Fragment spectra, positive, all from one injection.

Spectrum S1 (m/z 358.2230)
119.086 49 C9H11+
137.096 56 C9H13O+
151.039 61 C8H7O3+
165.091 648 C10H13O2+
179.107 257 C11H15O2+
183.065 133 C9H11O4+
193.086 66 C11H13O3+
207.102 750
209.154 55 C13H21O2+
221.117 95
225.113 999 C12H17O4+
239.128 123 C13H19O4+
249.149 54 C15H21O3+
291.159 179 C17H23O4+ (CH9NO2 lost)
295.191 57 C17H27O4+ (CH5NO2 lost)
309.169 562 C17H25O5+ (CH7NO lost)
323.186 160 C18H27O5+ (H2O + NH3 lost)
341.197 103 C18H29O6+ (NH3 lost)
-> Likely formula C18H28O6 ([M+NH4]+, ion C18H32NO6+). Retention 9.3 min.

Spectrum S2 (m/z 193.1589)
79.054 94 C6H7+
81.070 293 C6H9+
91.054 158 C7H7+
93.070 247 C7H9+
95.086 445 C7H11+ (C6H10O lost)
105.070 227 C8H9+ (C5H12O lost)
107.086 193 C8H11+ (C5H10O lost)
109.101 261 C8H13+ (C5H8O lost)
119.049 207
119.086 373 C9H11+ (C4H10O lost)
120.053 318
121.101 127 C9H13+ (C4H8O lost)
133.101 446 C10H13+ (C3H8O lost)
135.117 145 C10H15+ (C3H6O lost)
147.117 223 C11H15+ (C2H6O lost)
149.133 194 C11H17+ (C2H4O lost)
175.148 954 C13H19+ (H2O lost)
193.159 999 C13H21O+ (precursor)
-> The ion is C13H21O+. Possibly formed in the source. Retention 9.3 min.

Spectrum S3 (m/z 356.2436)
81.070 88 C6H9+
90.055 999 C3H8NO2+
93.070 89 C7H9+
95.086 284 C7H11+
97.101 138 C7H13+
107.086 116 C8H11+
109.101 91 C8H13+
123.081 103 C8H11O+
125.096 225 C8H13O+
175.148 115 C13H19+
189.112 288 C9H17O4+
193.159 125 C13H21O+
221.117 101
242.139 574 C12H20NO4+
249.185 281 C16H25O2+
267.196 103 C16H27O3+ (C3H7NO2 lost)
282.205 239
338.233 146 C19H32NO4+ (H2O lost)
-> Likely formula C19H33NO5 ([M+H]+, ion C19H34NO5+). Likely class: Carboxylic acids and derivatives. Retention 9.3 min.

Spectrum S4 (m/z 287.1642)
93.070 216 C7H9+
95.086 187 C7H11+
105.070 220 C8H9+
107.086 593 C8H11+
109.065 240 C7H9O+
119.086 188 C9H11+
135.081 999 C9H11O+
139.003 648
157.013 930
157.101 457 C12H13+
159.117 193 C12H15+
183.117 520 C14H15+
197.133 188 C15H17+ (C3H6O3 lost)
199.148 200 C15H19+ (C3H4O3 lost)
223.149 197
229.123 145 C15H17O2+ (C3H6O lost)
241.159 431 C17H21O+ (CH2O2 lost)
287.164 237 C18H23O3+ (precursor)
-> The ion is C18H23O3+. Retention 9.3 min.

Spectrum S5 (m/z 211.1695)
81.070 529 C6H9+
83.086 299 C6H11+
93.070 247 C7H9+
95.086 999 C7H11+
97.065 196 C6H9O+
97.101 198 C7H13+
105.070 254 C8H9+
107.086 217 C8H11+
109.101 594 C8H13+
119.086 464
133.101 439 C10H13+ (C3H10O2 lost)
137.096 232 C9H13O+ (C4H10O lost)
151.112 202 C10H15O+ (C3H8O lost)
151.149 211 C11H19+ (C2H4O2 lost)
175.148 670 C13H19+ (2 H2O lost)
179.107 266
193.159 290 C13H21O+ (H2O lost)
211.170 664 C13H23O2+ (precursor)
-> The ion is C13H23O2+. Retention 9.3 min.

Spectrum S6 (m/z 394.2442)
129.018 999 C5H5O4+
139.003 61
157.013 130 C6H5O5+
183.065 41 C9H11O4+
185.081 755 C9H13O4+
257.138 41
259.154 150 C13H23O5+
341.196 109 C18H29O6+ (2 H2O + NH3 lost)
359.207 83 C18H31O7+ (H2O + NH3 lost)
-> Likely formula C18H32O8 ([M+NH4]+, ion C18H36NO8+). Likely class: Carboxylic acids and derivatives. Retention 9.4 min.

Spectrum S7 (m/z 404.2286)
83.049 60 C5H7O+
101.060 162 C5H9O2+
107.049 105 C7H7O+
111.044 460 C6H7O2+
129.055 300 C6H9O3+
147.065 86 C6H11O4+
169.086 70 C9H13O3+
183.102 148 C10H15O3+
187.097 999 C9H15O4+
201.112 174 C10H17O4+
241.144 291 C13H21O4+
387.202 738 C19H31O8+ (NH3 lost)
-> Likely formula C19H30O8 ([M+NH4]+, ion C19H34NO8+). Retention 9.4 min.

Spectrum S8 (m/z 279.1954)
113.060 88 C6H9O2+
119.086 187 C9H11+
131.086 88 C10H11+
145.101 245 C11H13+
159.081 488
159.117 342 C12H15+
173.133 75 C13H17+
187.112 88
191.107 149 C12H15O2+ (C5H12O lost)
201.128 222 C14H17O+ (C3H10O2 lost)
201.164 248 C15H21+ (C2H6O3 lost)
205.123 117 C13H17O2+ (C4H10O lost)
219.139 89 C14H19O2+ (C3H8O lost)
219.174 78 C15H23O+ (C2H4O2 lost)
233.154 196 C15H21O2+ (C2H6O lost)
247.133 83
247.170 999 C16H23O2+ (CH4O lost)
279.195 163 C17H27O3+ (precursor)
-> The ion is C17H27O3+. Retention 9.5 min.

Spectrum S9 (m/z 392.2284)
83.049 54 C5H7O+
97.065 43 C6H9O+
111.044 448 C6H7O2+
115.076 999 C6H11O2+
129.055 134 C6H9O3+
143.071 450 C7H11O3+
161.081 297 C7H13O4+
183.102 103 C10H15O3+
215.128 808 C11H19O4+
315.181 60 C16H27O6+ (C2H7NO2 lost)
361.187 53 C17H29O8+ (CH5N lost)
-> Likely formula C18H30O8 ([M+NH4]+, ion C18H34NO8+). Retention 9.5 min.
Structure candidates for C18H30O8 [M+NH4]+, most likely first: COC(=O)CCCCC(=O)OCCCCOC(=O)CCCCC(=O)OC: 0.27; something else: 0.73

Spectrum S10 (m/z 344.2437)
133.065 41 C9H9O+
133.101 119 C10H13+
161.096 42 C11H13O+
165.128 63 C11H17O+
169.086 79 C9H13O3+
175.112 85 C12H15O+
193.122 89
203.107 55
207.138 49
221.118 69
225.149 490 C13H21O3+
231.175 45 C16H23O+
235.133 72
249.185 138 C16H25O2+ (C2H9NO3 lost)
277.180 242 C17H25O3+ (CH9NO2 lost)
281.211 952 C17H29O3+ (CH5NO2 lost)
291.196 504 C18H27O3+ (2 H2O + NH3 lost)
309.206 999 C18H29O4+ (H2O + NH3 lost)
-> Likely formula C18H30O5 ([M+NH4]+, ion C18H34NO5+). Retention 9.5 min.

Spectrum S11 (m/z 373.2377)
99.081 840 C6H11O+
143.086 348 C11H11+
145.101 372 C11H13+
155.086 389 C12H11+
157.101 379 C12H13+
159.117 370 C12H15+
169.101 478 C13H13+
175.112 397 C12H15O+
183.117 515 C14H15+
197.133 734 C15H17+
211.148 431 C16H19+
221.133 343
225.128 398 C16H17O+
225.164 410 C17H21+
253.195 527 C19H25+
263.180 429 C20H23+
270.270 541
281.190 999 C20H25O+ (C3H8O3 lost)
-> The ion is C23H33O4+. Retention 9.6 min.

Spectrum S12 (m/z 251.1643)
131.086 76 C10H11+
145.101 93 C11H13+
173.133 462 C13H17+ (C2H6O3 lost)
191.143 135 C13H19O+ (C2H4O2 lost)
219.138 999 C14H19O2+ (CH4O lost)
251.165 51 C15H23O3+ (precursor)
-> The ion is C15H23O3+. Retention 9.6 min.

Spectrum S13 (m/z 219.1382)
91.054 69 C7H7+
93.070 63 C7H9+
105.070 96 C8H9+
107.086 87 C8H11+
117.070 67 C9H9+
119.086 140 C9H11+
131.086 327 C10H11+ (C4H8O2 lost)
133.101 77 C10H13+ (C4H6O2 lost)
145.101 462 C11H13+ (C3H6O2 lost)
159.081 129 C11H11O+ (C3H8O lost)
159.117 224 C12H15+ (C2H4O2 lost)
161.133 63 C12H17+ (C2H2O2 lost)
173.133 999 C13H17+ (CH2O2 lost)
177.091 80 C11H13O2+ (C3H6 lost)
191.143 236 C13H19O+ (CO lost)
201.127 110 C14H17O+ (H2O lost)
201.164 63
219.138 913 C14H19O2+ (precursor)
-> The ion is C14H19O2+. Retention 9.6 min.

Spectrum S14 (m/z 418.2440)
83.049 46 C5H7O+
101.060 193 C5H9O2+
107.049 95 C7H7O+
111.044 435 C6H7O2+
129.055 583 C6H9O3+
147.065 223 C6H11O4+
183.102 292 C10H15O3+
201.112 999 C10H17O4+
231.102 42
245.117 45
255.159 58 C14H23O4+
329.160 129 C16H25O7+ (C4H11NO lost)
401.218 304 C20H33O8+ (NH3 lost)
-> The ion is C20H36NO8+. Retention 9.6 min.

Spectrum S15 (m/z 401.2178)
83.049 77 C5H7O+
101.060 280 C5H9O2+
111.044 665 C6H7O2+
115.087 156
129.055 674 C6H9O3+
147.065 280 C6H11O4+
183.102 513 C10H15O3+
201.112 999 C10H17O4+
255.159 244 C14H23O4+
401.221 123 C20H33O8+ (precursor)
-> The ion is C20H33O8+. Likely class: Carboxylic acids and derivatives. Retention 9.7 min.

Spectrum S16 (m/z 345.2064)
81.070 165 C6H9+
93.070 146 C7H9+
95.086 156 C7H11+
101.060 174 C5H9O2+
105.070 146 C8H9+
107.086 162 C8H11+
131.086 146 C10H11+
143.086 164 C11H11+
145.102 174 C11H13+
157.101 154 C12H13+
183.117 214 C14H15+
211.112 154 C15H15O+
249.164 149 C19H21+ (C2H8O4 lost)
267.174 391 C19H23O+ (C2H6O3 lost)
295.169 346 C20H23O2+ (CH6O2 lost)
313.180 999 C20H25O3+ (CH4O lost)
327.196 156 C21H27O3+ (H2O lost)
345.206 205 C21H29O4+ (precursor)
-> The ion is C21H29O4+. Retention 9.8 min.

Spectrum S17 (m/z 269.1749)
95.086 51 C7H11+
109.101 173 C8H13+
125.096 44 C8H13O+
135.081 110 C9H11O+
137.096 89 C9H13O+
139.075 118 C8H11O2+
149.133 126 C11H17+
151.148 117 C11H19+
167.143 82 C11H19O+
175.148 45 C13H19+ (C2H6O4 lost)
191.143 75 C13H19O+ (C2H6O3 lost)
193.159 88 C13H21O+ (C2H4O3 lost)
195.138 999 C12H19O2+ (C3H6O2 lost)
237.149 58 C14H21O3+ (CH4O lost)
269.172 141 C15H25O4+ (precursor)
-> The ion is C15H25O4+. Retention 9.8 min.

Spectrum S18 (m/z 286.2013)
109.101 84 C8H13+
135.081 78 C9H11O+
137.096 59 C9H13O+
139.075 62 C8H11O2+
149.133 61 C11H17+
151.148 61 C11H19+
167.143 46 C11H19O+
191.143 53 C13H19O+ (C2H9NO3 lost)
193.159 86 C13H21O+ (C2H7NO3 lost)
195.138 999 C12H19O2+ (C3H9NO2 lost)
237.149 65 C14H21O3+ (CH7NO lost)
269.175 870 C15H25O4+ (NH3 lost)
-> The ion is C15H28NO4+. Retention 9.8 min.

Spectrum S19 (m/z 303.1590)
81.070 205 C6H9+
93.070 791 C7H9+
95.086 203 C7H11+
105.070 389 C8H9+
107.086 262 C8H11+
121.065 208 C8H9O+
143.086 179 C11H11+
147.044 413 C9H7O2+
149.060 258 C9H9O2+
151.076 469 C9H11O2+
155.086 159 C12H11+
197.133 397 C15H17+
207.117 404 C16H15+ (C2H8O4 lost)
215.144 228 C15H19O+ (C3H4O3 lost)
225.128 999 C16H17O+ (C2H6O3 lost)
243.138 604 C16H19O2+ (C2H4O2 lost)
271.133 524 C17H19O3+ (CH4O lost)
289.144 359 C17H21O4+ (CH2 lost)
-> The ion is C18H23O4+. Retention 9.8 min.

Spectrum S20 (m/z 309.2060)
83.086 150 C6H11+
115.039 999 C5H7O3+
119.086 126 C9H11+
133.101 301 C10H13+
137.060 376 C8H9O2+
147.117 138 C11H15+
151.112 145 C10H15O+
153.055 159 C8H9O3+
165.055 427 C9H9O3+
175.112 250 C12H15O+
179.107 316 C11H15O2+
193.122 960 C12H17O2+
197.081 172 C10H13O4+
221.118 591 C13H17O3+ (C5H12O lost)
249.185 250 C16H25O2+ (C2H4O2 lost)
253.144 276 C14H21O4+ (C4H8 lost)
277.180 152 C17H25O3+ (CH4O lost)
281.211 583 C17H29O3+ (CO lost)
-> The ion is C18H29O4+. Retention 9.8 min.

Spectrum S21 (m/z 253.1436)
95.086 69 C7H11+
105.070 59 C8H9+
119.086 100 C9H11+
123.081 84 C8H11O+
133.101 143 C10H13+
137.060 59 C8H9O2+
147.117 70 C11H15+
153.055 106 C8H9O3+
161.096 60 C11H13O+ (C3H8O3 lost)
161.133 86 C12H17+ (C2H4O4 lost)
165.055 84 C9H9O3+ (C5H12O lost)
175.149 87 C13H19+ (CH2O4 lost)
179.109 83
179.143 999 C12H19O+ (C2H2O3 lost)
193.123 161 C12H17O2+ (C2H4O2 lost)
193.159 117
221.118 181 C13H17O3+ (CH4O lost)
221.154 126
-> The ion is C14H21O4+. May be an in-source fragment of S20. Retention 9.9 min.

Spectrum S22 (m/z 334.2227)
83.049 104 C5H7O+
83.086 63 C6H11+
97.065 93 C6H9O+
97.101 259 C7H13+
101.060 118 C5H9O2+
107.086 48 C8H11+
111.044 999 C6H7O2+
115.075 581 C6H11O2+
125.096 489 C8H13O+
129.055 357 C6H9O3+
143.070 739 C7H11O3+
147.065 88 C6H11O4+
157.123 470 C9H17O2+
161.081 691 C7H13O4+
253.143 97 C14H21O4+ (C2H11NO2 lost)
267.159 127 C15H23O4+ (CH9NO2 lost)
303.180 258 C15H27O6+ (CH5N lost)
317.196 47 C16H29O6+ (NH3 lost)
-> The ion is C16H32NO6+. Likely class: Fatty Acyls. Retention 9.9 min.

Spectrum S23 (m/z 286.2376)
81.070 76 C6H9+
83.086 67 C6H11+
95.086 117 C7H11+
107.086 51 C8H11+
109.101 103 C8H13+
121.101 79 C9H13+
135.117 104 C10H15+
152.144 49 C10H18N+
179.126 76
180.129 52
191.180 109 C14H23+ (C2H9NO3 lost)
208.206 128 C14H26N+ (C2H6O3 lost)
209.190 70 C14H25O+ (C2H7NO2 lost)
226.132 53
236.201 58 C15H26NO+ (CH6O2 lost)
254.166 98
254.212 999 C15H28NO2+ (CH4O lost)
269.175 138
-> Likely formula C16H31NO3 ([M+H]+, ion C16H32NO3+). Retention 10.0 min.

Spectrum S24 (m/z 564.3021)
101.060 999 C5H9O2+
105.110 53
111.044 157 C6H7O2+
115.075 121 C6H11O2+
129.055 97 C6H9O3+
143.071 47 C7H11O3+
183.102 60 C10H15O3+
187.097 56 C9H15O4+
201.112 198 C10H17O4+
241.143 52 C13H21O4+
287.149 67 C14H23O6+
301.164 453 C15H25O6+
387.201 61 C19H31O8+
487.254 49 C24H39O10+ (C2H7NO2 lost)
-> Likely formula C26H42O12 ([M+NH4]+, ion C26H46NO12+). Likely class: Carboxylic acids and derivatives. Retention 10.0 min.

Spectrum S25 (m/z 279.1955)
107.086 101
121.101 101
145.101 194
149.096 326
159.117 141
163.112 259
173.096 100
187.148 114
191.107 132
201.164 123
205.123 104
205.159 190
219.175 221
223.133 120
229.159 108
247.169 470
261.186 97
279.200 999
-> No confident match or formula. Retention 10.1 min.

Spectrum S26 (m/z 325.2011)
111.044 53 C6H7O2+
153.055 85 C8H9O3+
181.050 55 C9H9O4+
191.107 54 C12H15O2+
209.117 999 C12H17O3+
237.112 945 C13H17O4+ (C5H12O lost)
269.138 198 C14H21O5+ (C4H8 lost)
293.175 86 C17H25O4+ (CH4O lost)
325.202 48 C18H29O5+ (precursor)
-> Best ion formula, uncertain: C18H29O5+. Retention 10.1 min.

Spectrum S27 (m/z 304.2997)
91.054 276 C7H7+
127.058 13
169.105 45
212.238 162 C14H30N+ (C7H8 lost)
304.300 999 C21H38N+ (precursor)
-> Benzododecinium, CCCCCCCCCCCC[N+](C)(C)Cc1ccccc1 or a close isomer (C21H38N, [M]+). Likely class: Benzene and substituted derivatives. Retention 10.1 min.
Structure candidates for C21H38N [M]+, most likely first: Benzododecinium, CCCCCCCCCCCC[N+](C)(C)Cc1ccccc1: 0.96; something else: 0.04

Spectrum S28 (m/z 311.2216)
145.101 136 C11H13+
149.096 45 C10H13O+
159.117 120 C12H15+
191.107 95
201.164 152 C15H21+
205.122 48
205.159 818 C14H21O+
219.175 140 C15H23O+ (C3H8O3 lost)
247.169 852 C16H23O2+ (C2H8O2 lost)
279.195 999 C17H27O3+ (CH4O lost)
-> Likely formula C18H30O4 ([M+H]+, ion C18H31O4+). Retention 10.2 min.

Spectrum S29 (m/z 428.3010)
81.070 80 C6H9+
83.086 85 C6H11+
95.086 230 C7H11+
104.071 999 C4H10NO2+
107.086 71 C8H11+
109.101 343 C8H13+
111.080 93 C7H11O+
121.101 111 C9H13+
123.117 156 C9H15+
133.101 75 C10H13+
135.117 107 C10H15+
137.096 75 C9H13O+
137.132 60 C10H17+
165.164 438 C12H21+
175.148 149 C13H19+
193.159 259 C13H21O+
214.144 109 C11H20NO3+
296.222 900 C17H30NO3+
-> The ion is C23H42NO6+. Likely class: Carboxylic acids and derivatives. Retention 10.2 min.

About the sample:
Source given for the study: environmental samples
Acquired on: Q Exactive
Material: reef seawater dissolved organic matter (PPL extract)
Extract: solid-phase extraction (PPL)
Setting: coral reef, Moorea
Project: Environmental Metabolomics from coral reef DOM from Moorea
